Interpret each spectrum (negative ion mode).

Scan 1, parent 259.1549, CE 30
+++ (25-100%): 59.014 [C2H3O2-] / 87.009 [C3H3O3- (C10H20O2 lost)] | ++ (5-25%): 66.923 / 111.082 [C7H11O- (C6H12O4 lost)] / 125.064 / 232.794
Identity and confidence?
Ion formula C13H23O5-; adduct and structure open. Retention 1.4 min.

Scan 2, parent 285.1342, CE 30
+++ (25-100%): 59.014 [C2H3O2-] / 87.009 [C3H3O3- (C11H18O3 lost)]
Identity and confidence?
Ion formula C14H21O6-; adduct and structure open. Retention 1.4 min.

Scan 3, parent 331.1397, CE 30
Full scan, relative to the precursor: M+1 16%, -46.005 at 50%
+++ (25-100%): 59.014 [C2H3O2-] | ++ (5-25%): 57.035 [C3H5O-] / 87.009 [C3H3O3-] / 197.218 / 271.119 [C13H19O6- (C2H4O2 lost)]
Annotation?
Ion formula C15H23O8-; adduct and structure open. Retention 1.4 min.

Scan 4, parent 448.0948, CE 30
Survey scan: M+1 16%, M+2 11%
+++ (25-100%): 61.988 | ++ (5-25%): 58.002 / 59.014 [C2H3O2-] / 225.007 [C6H9O7S-] / 226.009 | + (0-5%): 192.082 [C14H10N-]
What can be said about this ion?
Precursor ion composition C14H26NO11S2-; no structure assigned. Retention 1.4 min.

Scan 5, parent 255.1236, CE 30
+++ (25-100%): 86.885 / 87.009 [C3H3O3- (C10H16O2 lost)] / 113.098 [C7H13O- (C6H6O4 lost)] / 173.046 [C7H9O5- (C6H10 lost)] / 255.126 [C13H19O5- (precursor)]
Which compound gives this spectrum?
Ion formula C13H19O5-; adduct and structure open. Retention 1.4 min.
Candidates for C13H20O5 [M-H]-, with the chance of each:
(4-hexyl-5-oxo-3,7-dioxabicyclo[4.1.0]heptan-2-yl) acetate, CCCCCCC1OC(OC(C)=O)C2OC2C1=O (0.18)
not listed (0.82)

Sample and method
Organism or sample type: Caenorhabditis elegans
MS platform: Thermo Orbitrap ID-X Tribrid
Time: day 1 adult
Material: whole worms (day 1 adults)
Genotype: osm-8(dr170) mutant
Method: negative mode lipidomics, C18
Medium: NGM plates with OP50, 51 mM NaCl
Sample: sample source: C.Elegans tissue
Study: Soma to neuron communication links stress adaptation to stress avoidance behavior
